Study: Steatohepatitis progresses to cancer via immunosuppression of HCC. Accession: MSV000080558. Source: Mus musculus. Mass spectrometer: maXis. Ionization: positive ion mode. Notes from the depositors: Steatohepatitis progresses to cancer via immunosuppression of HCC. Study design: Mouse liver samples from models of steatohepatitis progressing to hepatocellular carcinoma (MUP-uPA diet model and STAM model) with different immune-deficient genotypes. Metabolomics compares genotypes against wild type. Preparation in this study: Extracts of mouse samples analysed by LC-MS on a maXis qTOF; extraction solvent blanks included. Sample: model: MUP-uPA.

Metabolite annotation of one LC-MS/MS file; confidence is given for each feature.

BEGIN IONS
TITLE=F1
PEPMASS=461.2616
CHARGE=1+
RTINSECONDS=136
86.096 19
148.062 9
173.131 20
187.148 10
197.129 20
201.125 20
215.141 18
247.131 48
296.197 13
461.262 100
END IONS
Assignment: Ion C20H37N4O8+, likely [M+H]+ of C20H36N4O8; structure open.

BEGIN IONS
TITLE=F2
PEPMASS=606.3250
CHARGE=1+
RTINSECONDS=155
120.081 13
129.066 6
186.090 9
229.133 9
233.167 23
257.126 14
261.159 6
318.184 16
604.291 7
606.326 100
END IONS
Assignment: Ion C28H44N7O8+, likely [M+H]+ of C28H43N7O8; structure open.

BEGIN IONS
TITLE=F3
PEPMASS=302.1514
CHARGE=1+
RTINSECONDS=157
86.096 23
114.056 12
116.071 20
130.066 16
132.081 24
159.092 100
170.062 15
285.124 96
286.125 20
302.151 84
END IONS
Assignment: Level 3: C16H19N3O3 | [M+H]+ | trp-pro or isomer | NC(Cc1c[nH]c2ccccc12)C(=O)N1CCCC1C(=O)O

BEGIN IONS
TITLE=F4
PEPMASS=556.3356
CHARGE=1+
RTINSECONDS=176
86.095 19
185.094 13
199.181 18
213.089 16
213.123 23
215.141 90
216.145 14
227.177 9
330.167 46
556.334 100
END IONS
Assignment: Ion C26H46N5O8+, likely [M+H]+ of C26H45N5O8; structure open.
Structure candidates for C26H45N5O8 [M+H]+, most likely first: CCC(C)C(N)C(=O)NC(C(=O)NC(CC(=O)O)C(=O)N1CCCC1C(=O)NC(C(=O)O)C(C)C)C(C)CC (in silico) 0.07; CCC(C)C(NC(=O)C(N)CC(C)C)C(=O)NC(CC(=O)O)C(=O)N1CCCC1C(=O)NC(C(=O)O)C(C)C (in silico) 0.04; CC(C)CC(N)C(=O)NC(CC(C)C)C(=O)NC(CC(=O)O)C(=O)N1CCCC1C(=O)NC(C(=O)O)C(C)C (in silico) 0.03; something else 0.86

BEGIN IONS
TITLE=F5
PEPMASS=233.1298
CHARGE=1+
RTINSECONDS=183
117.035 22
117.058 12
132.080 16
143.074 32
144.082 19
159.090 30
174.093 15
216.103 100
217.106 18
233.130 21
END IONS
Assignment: Composition C13H17N2O2+; not identified further.

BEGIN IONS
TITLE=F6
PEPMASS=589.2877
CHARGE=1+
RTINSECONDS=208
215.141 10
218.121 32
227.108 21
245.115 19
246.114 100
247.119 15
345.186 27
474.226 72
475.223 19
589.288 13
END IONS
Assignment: Assigned ions: 474.226 C24H32N3O7+, 246.114 C14H16NO3+, 227.108 C15H15O2+, 218.121 C13H16NO2+. Ion C29H41N4O9+, likely [M+H]+ of C29H40N4O9; structure open.

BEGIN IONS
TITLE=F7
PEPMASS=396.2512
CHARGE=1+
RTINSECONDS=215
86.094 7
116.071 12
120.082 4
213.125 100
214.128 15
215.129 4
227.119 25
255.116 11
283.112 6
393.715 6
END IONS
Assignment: Ion C20H34N3O5+, likely [M+H]+ of C20H33N3O5; structure open. Class: Polypeptides.
Structure candidates for C20H33N3O5 [M+H]+, most likely first: CCCC(=O)NC(C(=O)N1CCCC1C(=O)N1CCCC1C(=O)O)C(C)CC (in silico) 0.16; something else 0.84

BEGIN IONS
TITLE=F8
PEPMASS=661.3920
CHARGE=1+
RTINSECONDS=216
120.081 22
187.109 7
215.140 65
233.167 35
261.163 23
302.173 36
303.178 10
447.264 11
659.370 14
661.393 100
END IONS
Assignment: Ion C33H53N6O8+, likely [M+H]+ of C33H52N6O8; structure open.
Structure candidates for C33H52N6O8 [M+H]+, most likely first: CC(C)CC(NC(=O)C(N)Cc1ccccc1)C(=O)NC(C(=O)NC(CO)C(=O)N1CCCC1C(=O)NC(C(=O)O)C(C)C)C(C)C (in silico) 0.09; CCC(C)C(NC(=O)C(N)Cc1ccccc1)C(=O)NC(C(=O)NC(CO)C(=O)N1CCCC1C(=O)NC(C(=O)O)C(C)C)C(C)C (in silico) 0.05; something else 0.86

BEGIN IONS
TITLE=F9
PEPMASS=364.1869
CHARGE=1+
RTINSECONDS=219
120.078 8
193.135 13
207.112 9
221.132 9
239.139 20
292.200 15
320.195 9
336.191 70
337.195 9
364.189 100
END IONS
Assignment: Fragments: 336.191 C17H26N3O4+, 292.200 C16H26N3O2+, 239.139 C12H19N2O3+. Composition C18H26N3O5+; not identified further.

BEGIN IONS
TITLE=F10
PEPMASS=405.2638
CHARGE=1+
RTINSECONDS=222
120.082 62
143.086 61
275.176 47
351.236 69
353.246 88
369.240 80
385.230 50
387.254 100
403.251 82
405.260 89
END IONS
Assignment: Level 4: C24H37O5+.

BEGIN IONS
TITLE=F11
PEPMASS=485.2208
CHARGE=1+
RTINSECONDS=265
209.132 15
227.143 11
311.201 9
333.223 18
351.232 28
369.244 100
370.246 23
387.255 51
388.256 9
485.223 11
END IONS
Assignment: Composition C24H37O8S+; not identified further.

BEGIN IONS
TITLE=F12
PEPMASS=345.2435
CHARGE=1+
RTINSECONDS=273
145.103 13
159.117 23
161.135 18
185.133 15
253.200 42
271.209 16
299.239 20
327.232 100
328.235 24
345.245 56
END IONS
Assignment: Composition C22H33O3+; not identified further.

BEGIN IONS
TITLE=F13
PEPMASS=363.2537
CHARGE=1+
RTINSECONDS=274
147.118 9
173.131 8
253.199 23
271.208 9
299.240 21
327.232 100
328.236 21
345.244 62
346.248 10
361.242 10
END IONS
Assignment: Composition C22H35O4+; not identified further.

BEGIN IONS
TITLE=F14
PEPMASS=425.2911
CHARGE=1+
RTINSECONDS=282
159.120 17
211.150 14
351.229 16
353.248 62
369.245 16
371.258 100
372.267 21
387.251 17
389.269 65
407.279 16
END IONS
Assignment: Ion C24H41O6+, likely [M+H]+ of C24H40O6; structure open.

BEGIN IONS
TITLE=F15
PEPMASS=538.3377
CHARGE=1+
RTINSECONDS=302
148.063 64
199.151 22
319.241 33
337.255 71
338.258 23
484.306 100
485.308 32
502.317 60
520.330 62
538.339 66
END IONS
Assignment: Tentative: Glu-CA (C29H47NO8, [M+H]+), CC(CCC(=O)NC(CCC(=O)O)C(=O)O)C1CCC2C3C(O)CC4CC(O)CCC4(C)C3CC(O)C12C, or a close isomer. Ambiguous: Glu-aMCA (CC(CCC(=O)NC(CCC(=O)O)C(=O)O)C1CCC2C3C(O)C(O)C4CC(O)CCC4(C)C3CCC12C) fits too.

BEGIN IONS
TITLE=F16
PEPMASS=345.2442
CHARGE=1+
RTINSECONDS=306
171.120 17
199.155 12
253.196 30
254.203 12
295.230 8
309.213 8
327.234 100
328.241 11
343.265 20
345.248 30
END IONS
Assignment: Composition C22H33O3+; not identified further.

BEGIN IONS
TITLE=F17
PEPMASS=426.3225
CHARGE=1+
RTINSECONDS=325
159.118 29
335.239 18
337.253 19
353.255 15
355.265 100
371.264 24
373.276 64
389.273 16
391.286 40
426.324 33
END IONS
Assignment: Fragments: 391.286 C24H39O4+, 373.276 C24H37O3+, 355.265 C24H35O2+, 337.253 C24H33O+, 159.118 C12H15+. Composition C24H44NO5+; not identified further.

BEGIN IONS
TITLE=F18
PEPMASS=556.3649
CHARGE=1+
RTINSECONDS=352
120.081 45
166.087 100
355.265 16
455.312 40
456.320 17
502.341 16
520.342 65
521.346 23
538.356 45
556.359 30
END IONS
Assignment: Ion C33H50NO6+, likely [M+H]+ of C33H49NO6; structure open. Class: Steroids and steroid derivatives.
Structure candidates for C33H49NO6 [M+H]+, most likely first: CC(CCC(=O)O)C1CCC2C3C(O)CC4CC(NC(Cc5ccccc5)C(=O)O)CCC4(C)C3CC(O)C12C 0.25; Phe-gMCA, CC(CCC(=O)NC(Cc1ccccc1)C(=O)O)C1CCC2C3C(O)C(O)C4CC(O)CCC4(C)C3CCC12C (in silico) 0.03; something else 0.72

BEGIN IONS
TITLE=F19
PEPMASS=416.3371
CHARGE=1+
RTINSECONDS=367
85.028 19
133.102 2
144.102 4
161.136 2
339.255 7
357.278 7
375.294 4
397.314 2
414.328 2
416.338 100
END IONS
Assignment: [M+H]+ of CAR 16:0;O, C23H45NO5 (rule-based lipid annotation).

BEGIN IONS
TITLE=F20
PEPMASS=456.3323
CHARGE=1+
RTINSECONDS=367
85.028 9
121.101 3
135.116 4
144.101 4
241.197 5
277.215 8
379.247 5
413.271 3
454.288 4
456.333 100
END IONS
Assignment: CAR 18:2;O2, C25H45NO6, [M+H]+; acylcarnitine by its class-specific fragments.

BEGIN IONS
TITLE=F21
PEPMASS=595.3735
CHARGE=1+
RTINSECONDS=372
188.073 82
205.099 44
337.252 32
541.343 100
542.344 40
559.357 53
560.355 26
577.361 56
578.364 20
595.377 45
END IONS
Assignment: Fragment formulas: 559.357 C35H47N2O4+, 541.343 C35H45N2O3+, 205.099 C11H13N2O2+, 188.073 C11H10NO2+. Level 3: C35H50N2O6 | [M+H]+ | Trp-CA or isomer | CC(CCC(=O)NC(Cc1c[nH]c2ccccc12)C(=O)O)C1CCC2C3C(O)CC4CC(O)CCC4(C)C3CC(O)C12C Alternative with the same formula: Trp-bMCA (CC(CCC(=O)NC(Cc1c[nH]c2ccccc12)C(=O)O)C1CCC2C3C(O)C(O)C4CC(O)CCC4(C)C3CCC12C).

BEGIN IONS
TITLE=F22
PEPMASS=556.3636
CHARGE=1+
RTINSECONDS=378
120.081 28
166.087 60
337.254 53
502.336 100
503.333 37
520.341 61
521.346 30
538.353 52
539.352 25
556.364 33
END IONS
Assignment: The precursor loses H4O2 (two waters) to 520.341. Tentative: Phe-CA (C33H49NO6, [M+H]+), CC(CCC(=O)NC(Cc1ccccc1)C(=O)O)C1CCC2C3C(O)CC4CC(O)CCC4(C)C3CC(O)C12C, or a close isomer.

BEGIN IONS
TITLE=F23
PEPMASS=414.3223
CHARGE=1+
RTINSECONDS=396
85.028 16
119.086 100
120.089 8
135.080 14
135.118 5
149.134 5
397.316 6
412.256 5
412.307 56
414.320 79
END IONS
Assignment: Best ion formula, uncertain: C23H44NO5+.

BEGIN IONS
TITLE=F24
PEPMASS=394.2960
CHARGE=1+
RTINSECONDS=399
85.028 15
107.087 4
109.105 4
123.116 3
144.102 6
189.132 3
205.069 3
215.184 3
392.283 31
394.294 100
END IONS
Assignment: Assigned ions: 144.102 C7H14NO2+, 85.028 C4H5O2+. Level 3: CAR 16:3 | C23H39NO4 | [M+H]+.

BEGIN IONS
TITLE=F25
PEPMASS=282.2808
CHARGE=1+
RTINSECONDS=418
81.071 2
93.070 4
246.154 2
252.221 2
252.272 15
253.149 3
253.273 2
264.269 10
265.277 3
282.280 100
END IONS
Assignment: Composition C18H36NO+; not identified further.

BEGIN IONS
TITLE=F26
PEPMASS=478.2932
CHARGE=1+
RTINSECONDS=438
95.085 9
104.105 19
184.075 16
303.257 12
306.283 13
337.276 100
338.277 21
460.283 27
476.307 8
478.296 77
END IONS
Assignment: Composition C23H45NO7P+; not identified further.

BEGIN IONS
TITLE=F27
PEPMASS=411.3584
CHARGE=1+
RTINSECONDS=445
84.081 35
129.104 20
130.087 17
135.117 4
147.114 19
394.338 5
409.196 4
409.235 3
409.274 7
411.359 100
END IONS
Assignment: Ion C24H47N2O3+, likely [M+H]+ of C24H46N2O3; structure open.

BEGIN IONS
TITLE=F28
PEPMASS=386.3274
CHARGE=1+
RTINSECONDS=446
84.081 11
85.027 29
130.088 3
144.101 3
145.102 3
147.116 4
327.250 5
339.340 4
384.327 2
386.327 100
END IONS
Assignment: acylcarnitine; CAR 15:0; C22H43NO4; [M+H]+.

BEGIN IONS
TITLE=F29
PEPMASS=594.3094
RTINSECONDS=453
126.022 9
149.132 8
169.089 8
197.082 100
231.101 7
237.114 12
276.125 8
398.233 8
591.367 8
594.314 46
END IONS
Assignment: Unknown.

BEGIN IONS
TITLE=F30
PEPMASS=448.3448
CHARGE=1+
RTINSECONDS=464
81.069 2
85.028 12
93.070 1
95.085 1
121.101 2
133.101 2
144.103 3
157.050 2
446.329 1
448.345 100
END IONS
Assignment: CAR 20:4, C27H45NO4, [M+H]+; acylcarnitine by its class-specific fragments. The chain is known only by its carbons and double bonds.

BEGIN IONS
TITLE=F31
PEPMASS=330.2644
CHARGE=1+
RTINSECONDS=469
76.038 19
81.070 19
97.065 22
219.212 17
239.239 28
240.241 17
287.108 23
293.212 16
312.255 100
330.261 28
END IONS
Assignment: Fragment formulas: 312.255 C18H34NO3+, 239.239 C16H31O+. Composition C18H36NO4+; not identified further.

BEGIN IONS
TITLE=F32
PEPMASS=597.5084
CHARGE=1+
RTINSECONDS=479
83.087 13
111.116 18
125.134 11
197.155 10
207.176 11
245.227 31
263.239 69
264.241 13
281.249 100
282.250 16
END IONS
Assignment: Composition C36H69O6+; not identified further.

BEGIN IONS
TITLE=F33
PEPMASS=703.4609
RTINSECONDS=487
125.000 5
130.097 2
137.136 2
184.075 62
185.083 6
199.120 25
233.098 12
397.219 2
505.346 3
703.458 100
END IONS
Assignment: No annotation.

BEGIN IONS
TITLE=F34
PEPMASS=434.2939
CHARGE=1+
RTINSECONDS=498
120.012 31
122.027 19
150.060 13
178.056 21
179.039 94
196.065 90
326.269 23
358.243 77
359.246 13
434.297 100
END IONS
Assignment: Ion C22H44NO5S+, likely [M+H]+ of C22H43NO5S; structure open. Class: Carboxylic acids and derivatives.
Structure candidates for C22H43NO5S [M+H]+, most likely first: CCCCCCCCCCCCCCCC(=O)NC(CSCC(O)CO)C(=O)O 0.50; CCCCCCCCCCCCCCCC(=O)NC(CSC(CO)CO)C(=O)O 0.09; something else 0.41

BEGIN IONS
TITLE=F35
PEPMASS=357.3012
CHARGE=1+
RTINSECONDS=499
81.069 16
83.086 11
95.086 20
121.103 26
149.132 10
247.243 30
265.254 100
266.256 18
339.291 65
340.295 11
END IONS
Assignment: [M+H]+ of MG 18:1, C21H40O4.

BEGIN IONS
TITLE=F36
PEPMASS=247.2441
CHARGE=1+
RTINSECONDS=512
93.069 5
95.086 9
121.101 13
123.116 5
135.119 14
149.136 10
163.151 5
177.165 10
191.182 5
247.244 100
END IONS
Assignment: Composition C18H31+; not identified further.

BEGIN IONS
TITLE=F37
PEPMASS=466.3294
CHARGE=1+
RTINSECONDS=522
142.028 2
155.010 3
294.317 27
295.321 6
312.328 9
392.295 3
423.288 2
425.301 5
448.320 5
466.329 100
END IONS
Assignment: Peaks explained: 448.320 C23H47NO5P+, 425.301 C21H46O6P+, 392.295 C20H43NO4P+, 312.328 C20H42NO+, 294.317 C20H40N+, 155.010 C3H8O5P+. Composition C23H49NO6P+; not identified further. Class: Glycerophospholipids.

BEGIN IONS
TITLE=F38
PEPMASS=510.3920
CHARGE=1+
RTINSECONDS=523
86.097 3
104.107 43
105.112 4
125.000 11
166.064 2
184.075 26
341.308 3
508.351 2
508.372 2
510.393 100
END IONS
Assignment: C26H56NO6P, [M+H]+: LPC O-18:0 or an isomer (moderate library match).
